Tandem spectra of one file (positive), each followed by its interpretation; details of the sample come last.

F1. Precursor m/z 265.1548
136.0756 3 [C8H10NO+]
178.0864 2 [C10H12NO2+ (loss of C4H9NO)]
189.1021 5 [C11H13N2O+ (loss of C3H8O2)]
202.1233 2 [C13H16NO+ (loss of CH5NO2)]
204.1016 1 [C12H14NO2+ (loss of C2H7NO)]
205.0980 2 [C11H13N2O2+ (loss of C3H8O)]
205.1339 2 [C12H17N2O+ (loss of C2H4O2)]
206.1176 6 [C12H16NO2+ (loss of C2H5NO)]
220.0965 2 [C12H14NO3+ (loss of C2H7N)]
220.1331 2 [C13H18NO2+ (loss of CH3NO)]
221.1282 3 [C12H17N2O2+ (loss of C2H4O)]
229.1344 2 [C14H17N2O+ (loss of 2 H2O)]
230.1178 2 [C14H16NO2+ (loss of H2O + NH3)]
247.1083 6
247.1437 31 [C14H19N2O2+ (loss of H2O)]
248.0920 3
248.1278 13 [C14H18NO3+ (loss of NH3)]
265.1548 100 [precursor]
Assignment: Composition C14H21N2O3+; not identified further. Confidence 0.99. Retention time: 170 s.

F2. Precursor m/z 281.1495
82.9450 1
110.0715 1
176.1071 1
179.1179 1 [C10H15N2O+]
192.1008 1
193.1336 15 [C11H17N2O+ (loss of C3H4O3)]
207.1139 6
217.1342 1
218.1181 1 [C13H16NO2+ (loss of CH5NO2)]
219.1496 5 [C13H19N2O+ (loss of CH2O3)]
235.1442 1 [C13H19N2O2+ (loss of CH2O2)]
237.1241 6 [C12H17N2O3+ (loss of C2H4O)]
245.1289 12 [C14H17N2O2+ (loss of 2 H2O)]
249.1263 1
263.1078 1
263.1385 28 [C14H19N2O3+ (loss of H2O)]
264.1241 3
281.1494 100 [precursor]
Assignment: Composition C14H21N2O4+; not identified further. Confidence 0.91. Retention time: 140 s.

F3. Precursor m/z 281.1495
96.0809 3 [C6H10N+]
124.0758 16 [C7H10NO+]
176.1072 4 [C11H14NO+]
179.1184 3 [C10H15N2O+]
193.1336 8 [C11H17N2O+ (loss of C3H4O3)]
194.1172 3 [C11H16NO2+ (loss of C3H5NO2)]
207.1127 4 [C11H15N2O2+ (loss of C3H6O2)]
217.1350 1
218.1179 3 [C13H16NO2+ (loss of CH5NO2)]
219.1496 3 [C13H19N2O+ (loss of CH2O3)]
220.1334 2 [C13H18NO2+ (loss of CH3NO2)]
224.1280 2 [C12H18NO3+ (loss of C2H3NO)]
235.1445 4 [C13H19N2O2+ (loss of CH2O2)]
237.1235 3 [C12H17N2O3+ (loss of C2H4O)]
245.1288 7 [C14H17N2O2+ (loss of 2 H2O)]
263.1388 26 [C14H19N2O3+ (loss of H2O)]
264.1239 1 [C14H18NO4+ (loss of NH3)]
281.1498 100 [precursor]
Assignment: Composition C14H21N2O4+; not identified further. Confidence 0.96. Retention time: 145 s.

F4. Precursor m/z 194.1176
106.0648 1
107.0490 3 [C7H7O+ (loss of C4H9NO)]
135.0440 40 [C8H7O2+ (loss of C3H9N)]
148.1118 3 [C10H14N+ (loss of CH2O2)]
149.0603 1
166.0859 2 [C9H12NO2+ (loss of C2H4)]
176.0704 3
176.1069 29 [C11H14NO+ (loss of H2O)]
194.1172 100 [precursor]
Assignment: Ion C11H16NO2+, likely [M+H]+ of C11H15NO2; structure open. Confidence 0.86. Retention time: 133 s.
Chance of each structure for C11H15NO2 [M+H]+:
0.12 2-phenyl-2-(propylamino)acetic acid, CCCNC(C(=O)O)c1ccccc1
0.07 2-phenyl-2-(trimethylazaniumyl)acetate, C[N+](C)(C)C(C(=O)[O-])c1ccccc1
0.81 something else

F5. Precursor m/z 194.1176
82.0652 1
107.0492 3 [C7H7O+ (loss of C4H9NO)]
124.0752 1
135.0441 41 [C8H7O2+ (loss of C3H9N)]
135.0909 1
141.9699 1
148.1121 5 [C10H14N+ (loss of CH2O2)]
149.0597 1
150.0914 16 [C9H12NO+ (loss of C2H4O)]
151.0755 1
151.1112 1
160.0803 2
166.1232 1
168.1020 3 [C9H14NO2+ (loss of C2H2)]
176.1068 7 [C11H14NO+ (loss of H2O)]
176.1424 1
194.1174 100 [precursor]
Assignment: Ion C11H16NO2+, likely [M+H]+ of C11H15NO2; structure open. Confidence 0.81. Retention time: 179 s.
Chance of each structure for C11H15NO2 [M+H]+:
0.06 2-phenyl-2-(propylamino)acetic acid, CCCNC(C(=O)O)c1ccccc1
0.06 2-phenyl-2-(trimethylazaniumyl)acetate, C[N+](C)(C)C(C(=O)[O-])c1ccccc1
0.88 something else

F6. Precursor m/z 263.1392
124.0754 1 [C7H10NO+]
135.0806 1 [C9H11O+]
175.0876 1
175.1240 1 [C11H15N2+ (loss of C3H4O3)]
200.1069 1 [C13H14NO+ (loss of CH5NO2)]
201.1385 3 [C13H17N2+ (loss of CH2O3)]
203.1191 1
204.1026 1 [C12H14NO2+ (loss of C2H5NO)]
207.1130 1 [C11H15N2O2+ (loss of C3H4O)]
217.1342 1 [C13H17N2O+ (loss of CH2O2)]
218.0929 1
218.1168 1 [C13H16NO2+ (loss of CH3NO)]
219.1485 2 [C13H19N2O+ (loss of CO2)]
235.1444 1 [C13H19N2O2+ (loss of CO)]
245.0939 1
245.1293 14 [C14H17N2O2+ (loss of H2O)]
246.1130 1 [C14H16NO3+ (loss of NH3)]
263.1394 100 [precursor]
Assignment: Composition C14H19N2O3+; not identified further. Confidence 0.97. Retention time: 156 s.
Chance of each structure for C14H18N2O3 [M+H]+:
0.39 CC12C=C(C#N)C(=O)C(C)(C)C1CCN(C(=O)O)C2
0.11 6-propan-2-yl-6-(2-pyrimidin-5-ylethyl)oxane-2,4-dione, CC(C)C1(CCc2cncnc2)CC(=O)CC(=O)O1
0.50 something else

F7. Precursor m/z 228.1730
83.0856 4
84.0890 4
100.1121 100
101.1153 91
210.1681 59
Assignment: Unassigned. Retention time: 174 s.

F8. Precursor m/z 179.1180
94.0652 5 [C6H8N+ (loss of C4H7NO)]
95.0857 1
101.0594 1
110.0966 1
117.0547 2
120.0809 3 [C8H10N+ (loss of C2H5NO)]
121.0647 1
122.0600 35 [C7H8NO+ (loss of C3H7N)]
130.0653 1
132.0806 6 [C9H10N+ (loss of CH5NO)]
134.0963 9 [C9H12N+ (loss of CH3NO)]
135.0919 6 [C8H11N2+ (loss of C2H4O)]
138.0913 20 [C8H12NO+ (loss of C2H3N)]
148.0757 2 [C9H10NO+ (loss of CH5N)]
161.0708 3
161.0903 1
162.0914 10 [C10H12NO+ (loss of NH3)]
179.1177 100 [precursor]
Assignment: Composition C10H15N2O+; not identified further. Confidence 1.00. Retention time: 53 s.

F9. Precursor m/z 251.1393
110.0599 1
122.0602 8 [C7H8NO+]
124.0755 2 [C7H10NO+]
138.0551 4 [C7H8NO2+]
139.0866 3 [C7H11N2O+]
140.0706 27 [C7H10NO2+]
173.0964 1
188.1073 3 [C12H14NO+ (loss of CH5NO2)]
189.0912 1
192.1020 1 [C11H14NO2+ (loss of C2H5NO)]
205.1344 6 [C12H17N2O+ (loss of CH2O2)]
206.1172 8 [C12H16NO2+ (loss of CH3NO)]
208.1329 3 [C12H18NO2+ (loss of HNCO)]
215.1193 6
216.1024 3 [C13H14NO2+ (loss of H2O + NH3)]
233.1289 35 [C13H17N2O2+ (loss of H2O)]
234.1125 21 [C13H16NO3+ (loss of NH3)]
251.1394 100 [precursor]
Assignment: Ion C13H19N2O3+, likely [M+H]+ of C13H18N2O3; structure open. Confidence 0.71. Retention time: 168 s.

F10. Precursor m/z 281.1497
96.0807 2 [C6H10N+]
123.0802 2 [C8H11O+]
124.0759 10 [C7H10NO+]
147.0920 10 [C9H11N2+]
152.0706 3 [C8H10NO2+]
165.1023 9 [C9H13N2O+]
176.1068 4 [C11H14NO+]
194.1178 2 [C11H16NO2+ (loss of C3H5NO2)]
218.1180 4 [C13H16NO2+ (loss of CH5NO2)]
224.1281 2 [C12H18NO3+ (loss of C2H3NO)]
235.1451 4 [C13H19N2O2+ (loss of CH2O2)]
236.1285 3 [C13H18NO3+ (loss of CH3NO)]
245.1274 6
245.1530 1
246.1124 3 [C14H16NO3+ (loss of H2O + NH3)]
263.1396 22 [C14H19N2O3+ (loss of H2O)]
264.1237 4 [C14H18NO4+ (loss of NH3)]
281.1499 100 [precursor]
Assignment: Composition C14H21N2O4+; not identified further. Confidence 0.96. Retention time: 166 s.

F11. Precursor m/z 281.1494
105.0698 2 [C8H9+]
109.0648 2 [C7H9O+]
110.0599 2 [C6H8NO+]
124.0760 2 [C7H10NO+]
126.0915 2 [C7H12NO+]
147.0918 11 [C9H11N2+]
161.0968 2 [C11H13O+]
175.1120 2 [C12H15O+]
192.1032 3
203.1060 2 [C13H15O2+ (loss of CH6N2O2)]
217.1346 3
218.1184 3 [C13H16NO2+ (loss of CH5NO2)]
220.1346 2
245.1299 5
246.1133 5 [C14H16NO3+ (loss of H2O + NH3)]
263.1399 33 [C14H19N2O3+ (loss of H2O)]
264.1231 8 [C14H18NO4+ (loss of NH3)]
281.1490 100 [precursor]
Assignment: Composition C14H21N2O4+; not identified further. Confidence 0.91. Retention time: 177 s.

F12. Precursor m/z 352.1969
83.0494 10 [C5H7O+]
85.0286 35 [C4H5O2+]
88.0757 9 [C4H10NO+]
97.0649 25 [C6H9O+]
98.0599 4 [C5H8NO+]
111.0442 7 [C6H7O2+]
112.0758 13 [C6H10NO+]
113.0599 6 [C6H9O2+]
125.0600 11 [C7H9O2+]
130.0868 7 [C6H12NO2+]
143.0702 26 [C7H11O3+]
174.1125 100 [C8H16NO3+]
192.1228 9 [C8H18NO4+]
334.1872 15
Assignment: Best ion formula, uncertain: C15H30NO8+. Confidence 0.90. Retention time: 139 s.

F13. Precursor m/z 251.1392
109.0280 2 [C6H5O2+]
110.0600 1 [C6H8NO+]
124.0755 6 [C7H10NO+]
138.0550 4 [C7H8NO2+]
138.0912 2 [C8H12NO+]
164.1072 1 [C10H14NO+ (loss of C3H5NO2)]
165.1027 4 [C9H13N2O+ (loss of C4H6O2)]
173.0964 1 [C12H13O+ (loss of CH6N2O2)]
188.1071 2 [C12H14NO+ (loss of CH5NO2)]
190.1231 2 [C12H16NO+ (loss of CH3NO2)]
192.1014 2 [C11H14NO2+ (loss of C2H5NO)]
205.1340 4 [C12H17N2O+ (loss of CH2O2)]
206.1180 6 [C12H16NO2+ (loss of CH3NO)]
215.1192 10
219.1128 1 [C12H15N2O2+ (loss of CH4O)]
233.1286 30 [C13H17N2O2+ (loss of H2O)]
234.1131 5 [C13H16NO3+ (loss of NH3)]
251.1396 100 [precursor]
Assignment: Composition C13H19N2O3+; not identified further. Confidence 1.00. Retention time: 163 s.

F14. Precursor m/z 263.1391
124.0753 2 [C7H10NO+]
176.1068 2 [C11H14NO+ (loss of C3H5NO2)]
178.1104 2 [C10H14N2O+•]
200.1073 1 [C13H14NO+ (loss of CH5NO2)]
201.1022 11 [C12H13N2O+ (loss of C2H6O2)]
201.1393 3 [C13H17N2+ (loss of CH2O3)]
204.1027 1 [C12H14NO2+ (loss of C2H5NO)]
217.1346 2
218.1176 6 [C13H16NO2+ (loss of CH3NO)]
219.1152 2
219.1500 2 [C13H19N2O+ (loss of CO2)]
221.1284 1 [C12H17N2O2+ (loss of C2H2O)]
235.1447 5 [C13H19N2O2+ (loss of CO)]
245.0926 2
245.1289 21 [C14H17N2O2+ (loss of H2O)]
245.1661 3
246.1125 8 [C14H16NO3+ (loss of NH3)]
263.1396 100 [precursor]
Assignment: Composition C14H19N2O3+; not identified further. Confidence 1.00. Retention time: 171 s.

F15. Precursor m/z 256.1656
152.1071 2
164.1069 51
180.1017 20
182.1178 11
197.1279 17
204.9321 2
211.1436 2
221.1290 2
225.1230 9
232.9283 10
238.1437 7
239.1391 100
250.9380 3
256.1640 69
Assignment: No annotation. Retention time: 53 s.

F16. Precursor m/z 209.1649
82.0653 14 [C5H8N+]
83.0856 24 [C6H11+]
84.0809 4 [C5H10N+]
100.1121 91 [C6H14N+]
105.0702 3
110.0601 14 [C6H8NO+ (loss of C6H13N)]
127.0866 12 [C6H11N2O+ (loss of C6H10)]
128.0705 4
139.0866 25 [C7H11N2O+ (loss of C5H10)]
164.1071 7 [C10H14NO+ (loss of C2H7N)]
191.1169 2
192.1018 5
209.1649 100 [precursor]
Assignment: Composition C12H21N2O+; not identified further. Confidence 1.00. Retention time: 174 s.

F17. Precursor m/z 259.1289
110.0597 1
138.0913 7 [C8H12NO+]
151.0863 1 [C8H11N2O+]
163.0856 1
165.1015 4 [C9H13N2O+ (loss of C2H6O4)]
170.0815 1
182.1171 1
184.0843 13 [C8H12N2O3+•]
185.0926 2 [C8H13N2O3+ (loss of C3H6O2)]
199.1061 1
211.1060 1
212.0779 1
213.0873 7 [C9H13N2O4+ (loss of C2H6O)]
223.1072 4 [C11H15N2O3+ (loss of 2 H2O)]
241.1180 1 [C11H17N2O4+ (loss of H2O)]
244.0817 1
244.1053 23 [C10H16N2O5+•]
259.1273 100 [precursor]
Assignment: Ion C11H19N2O5+, likely [M+H]+ of C11H18N2O5; structure open. Confidence 0.97. Retention time: 53 s.
Chance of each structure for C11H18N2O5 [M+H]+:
0.29 aplysiapalythine C, CN=C1CC(O)(CO)CC(NCC(=O)O)=C1OC
0.06 COC1=C(NC=C(O)CO)CC(O)(CO)CC1=N (in silico)
0.65 something else

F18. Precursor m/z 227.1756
79.0543 2 [C6H7+]
90.9766 1
96.0808 19 [C6H10N+]
97.0647 1 [C6H9O+]
100.1121 6 [C6H14N+]
109.0650 1
113.1073 3 [C6H13N2+]
114.0913 13 [C6H12NO+]
115.0753 1
149.0960 1
157.0603 1
209.1648 24 [C12H21N2O+ (loss of H2O)]
227.1755 100 [precursor]
Assignment: Composition C12H23N2O2+; not identified further. Confidence 0.99. Retention time: 151 s.

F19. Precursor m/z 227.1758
83.0857 4 [C6H11+]
100.1121 100 [C6H14N+]
209.1649 30 [C12H21N2O+ (loss of H2O)]
227.1756 36 [precursor]
Assignment: Composition C12H23N2O2+; not identified further. Confidence 1.00. Retention time: 173 s.

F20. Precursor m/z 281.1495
76.0161 1
101.1089 1
116.0599 1
122.0709 3
123.0790 5
131.1305 1
135.8282 1
137.0969 1
139.1532 1
221.1300 1
229.2415 1
236.0923 1
245.1283 25 [C14H17N2O2+ (loss of 2 H2O)]
263.1385 25 [C14H19N2O3+ (loss of H2O)]
264.0873 1
264.1218 7
268.0186 1
281.1496 100 [precursor]
Assignment: Composition C14H21N2O4+; not identified further. Confidence 0.99. Retention time: 125 s.
Chance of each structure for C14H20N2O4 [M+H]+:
0.16 NCCCC(NC(Cc1ccccc1)C(=O)O)C(=O)O
0.09 2,5-bis(propylamino)terephthalic acid, CCCNc1cc(C(=O)O)c(NCCC)cc1C(=O)O
0.75 something else

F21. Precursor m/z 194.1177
91.0545 1
105.0701 1
107.0492 2 [C7H7O+ (loss of C4H9NO)]
134.0963 1
135.0440 34 [C8H7O2+ (loss of C3H9N)]
138.0546 1
141.9693 1
147.1168 31
148.1119 3 [C10H14N+ (loss of CH2O2)]
152.0708 1
159.1172 1
166.0860 2 [C9H12NO2+ (loss of C2H4)]
170.9729 1
176.0700 1
176.1071 20 [C11H14NO+ (loss of H2O)]
194.1175 100 [precursor]
Assignment: Ion C11H16NO2+, likely [M+H]+ of C11H15NO2; structure open. Confidence 0.85. Retention time: 123 s.
Chance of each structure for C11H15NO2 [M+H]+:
0.12 2-phenyl-2-(propylamino)acetic acid, CCCNC(C(=O)O)c1ccccc1
0.07 2-phenyl-2-(trimethylazaniumyl)acetate, C[N+](C)(C)C(C(=O)[O-])c1ccccc1
0.81 something else

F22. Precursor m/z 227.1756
83.0857 4 [C6H11+]
100.1121 100 [C6H14N+]
209.1649 32 [C12H21N2O+ (loss of H2O)]
227.1756 45 [precursor]
Assignment: Composition C12H23N2O2+; not identified further. Confidence 1.00. Retention time: 178 s.

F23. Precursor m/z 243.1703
81.0701 12 [C6H9+]
83.0492 2
85.0648 2
98.0965 35 [C6H12N+]
99.0805 9 [C6H11O+]
100.0758 6 [C5H10NO+]
111.0440 6 [C6H7O2+]
116.1070 15 [C6H14NO+]
128.0706 9 [C6H10NO2+]
164.1431 3
198.1489 63 [C11H20NO2+ (loss of CH3NO)]
208.1340 4
226.1440 100 [C12H20NO3+ (loss of NH3)]
243.1705 8 [precursor]
Assignment: Composition C12H23N2O3+; not identified further. Confidence 1.00. Retention time: 177 s.
Chance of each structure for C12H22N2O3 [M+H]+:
0.11 NC(=O)CCCCC(=O)NCCCCCC=O (in silico)
0.89 something else

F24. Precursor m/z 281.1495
93.0700 1 [C7H9+]
96.0807 2 [C6H10N+]
124.0756 16 [C7H10NO+]
126.0912 4 [C7H12NO+]
140.0704 9 [C7H10NO2+]
158.0815 4 [C7H12NO3+]
195.1127 5 [C10H15N2O2+ (loss of C4H6O2)]
217.1351 2
218.1173 3 [C13H16NO2+ (loss of CH5NO2)]
220.1338 4 [C13H18NO2+ (loss of CH3NO2)]
227.1179 1 [C14H15N2O+ (loss of 3 H2O)]
235.1442 2 [C13H19N2O2+ (loss of CH2O2)]
237.1219 2
245.1288 16 [C14H17N2O2+ (loss of 2 H2O)]
246.1110 2
263.1392 31 [C14H19N2O3+ (loss of H2O)]
264.1239 4 [C14H18NO4+ (loss of NH3)]
281.1494 100 [precursor]
Assignment: Composition C14H21N2O4+; not identified further. Confidence 0.96. Retention time: 150 s.

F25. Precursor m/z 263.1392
148.1118 1
176.1072 33 [C11H14NO+ (loss of C3H5NO2)]
201.1393 1
202.1231 6 [C13H16NO+ (loss of CH3NO2)]
203.1185 3 [C12H15N2O+ (loss of C2H4O2)]
214.1219 1
217.1346 1
218.1182 1
219.1487 1 [C13H19N2O+ (loss of CO2)]
227.1174 3 [C14H15N2O+ (loss of 2 H2O)]
231.1486 3
245.0923 1
245.1026 1
245.1282 10 [C14H17N2O2+ (loss of H2O)]
245.1662 1
246.1112 2
246.1490 16
263.1396 100 [precursor]
Assignment: Composition C14H19N2O3+; not identified further. Confidence 0.99. Retention time: 165 s.

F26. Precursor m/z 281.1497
82.9445 1
123.0794 4
124.0758 3 [C7H10NO+]
140.0709 1 [C7H10NO2+]
193.0970 7 [C10H13N2O2+ (loss of C4H8O2)]
195.1136 2 [C10H15N2O2+ (loss of C4H6O2)]
201.1385 3 [C13H17N2+ (loss of CH4O4)]
217.1338 5 [C13H17N2O+ (loss of CH2O2 + H2O)]
218.1185 1 [C13H16NO2+ (loss of CH5NO2)]
219.1485 8 [C13H19N2O+ (loss of CH2O3)]
227.1179 4 [C14H15N2O+ (loss of 3 H2O)]
235.1429 3
245.1292 27 [C14H17N2O2+ (loss of 2 H2O)]
246.1128 2 [C14H16NO3+ (loss of H2O + NH3)]
263.0981 1
263.1393 32 [C14H19N2O3+ (loss of H2O)]
264.1244 4
281.1494 100 [precursor]
Assignment: Composition C14H21N2O4+; not identified further. Confidence 1.00. Retention time: 155 s.

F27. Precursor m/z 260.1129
94.0648 2 [C6H8N+]
122.0597 4 [C7H8NO+]
124.0755 5 [C7H10NO+]
125.0597 3 [C7H9O2+]
136.0755 7 [C8H10NO+]
150.0550 4 [C8H8NO2+]
152.0704 22 [C8H10NO2+]
154.0863 11 [C8H12NO2+]
160.0969 11 [C7H14NO3+]
164.0704 6 [C9H10NO2+ (loss of C2H8O4)]
182.0816 10 [C9H12NO3+ (loss of C2H6O3)]
184.0969 3 [C9H14NO3+ (loss of C2H4O3)]
186.0760 5 [C8H12NO4+ (loss of C3H6O2)]
200.0917 9 [C9H14NO4+ (loss of C2H4O2)]
212.0909 5 [C10H14NO4+ (loss of CH4O2)]
214.1076 36 [C10H16NO4+ (loss of CH2O2)]
224.0923 14 [C11H14NO4+ (loss of 2 H2O)]
260.1118 100 [precursor]
Assignment: Ion C11H18NO6+, likely [M+H]+ of C11H17NO6; structure open. Likely class: Carboxylic acids and derivatives. Confidence 0.97. Retention time: 71 s.

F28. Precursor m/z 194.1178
107.0492 2 [C7H7O+ (loss of C4H9NO)]
135.0440 22 [C8H7O2+ (loss of C3H9N)]
136.0757 6 [C8H10NO+ (loss of C3H6O)]
137.0821 1
141.9698 1
166.1227 1 [C10H16NO+ (loss of CO)]
170.9724 1
176.0704 1
176.1063 4 [C11H14NO+ (loss of H2O)]
176.1433 1
181.0597 1
181.0733 1
194.1177 100 [precursor]
Assignment: Composition C11H16NO2+; not identified further. Confidence 1.00. Retention time: 162 s.
Chance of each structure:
0.14 isoproterenol, CC(C)NCC(O)c1ccc(O)c(O)c1 as [M+H-H2O]+
0.06 2-phenyl-2-(propan-2-ylamino)acetic acid, CC(C)NC(C(=O)O)c1ccccc1 as [M+H]+
0.05 (4-carboxyphenyl)methyl-trimethylazanium, C[N+](C)(C)Cc1ccc(C(=O)O)cc1 as [M]+
0.04 2-phenyl-2-(propylamino)acetic acid, CCCNC(C(=O)O)c1ccccc1 as [M+H]+
0.71 something else

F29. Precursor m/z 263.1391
97.0649 3 [C6H9O+]
107.0856 1 [C8H11+]
119.0851 1 [C9H11+]
145.0998 1
176.1068 3 [C11H14NO+ (loss of C3H5NO2)]
190.1221 1 [C12H16NO+ (loss of C2H3NO2)]
200.1053 1
201.0901 1 [C13H13O2+ (loss of CH6N2O)]
203.1050 5
206.7643 1
217.0977 1 [C12H13N2O2+ (loss of C2H6O)]
218.1180 9 [C13H16NO2+ (loss of CH3NO)]
245.0926 1
245.1290 11 [C14H17N2O2+ (loss of H2O)]
245.1663 1
246.1121 4 [C14H16NO3+ (loss of NH3)]
252.8613 1
263.1395 100 [precursor]
Assignment: Composition C14H19N2O3+; not identified further. Confidence 0.99. Retention time: 144 s.

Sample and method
Source given for the study: environmental samples
Acquired on: Q Exactive
Extract: solid phase extraction (PPL), methanol
Method: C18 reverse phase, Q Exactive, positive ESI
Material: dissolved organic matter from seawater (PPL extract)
Title: Lab ETNP 2017 and 2018
MassIVE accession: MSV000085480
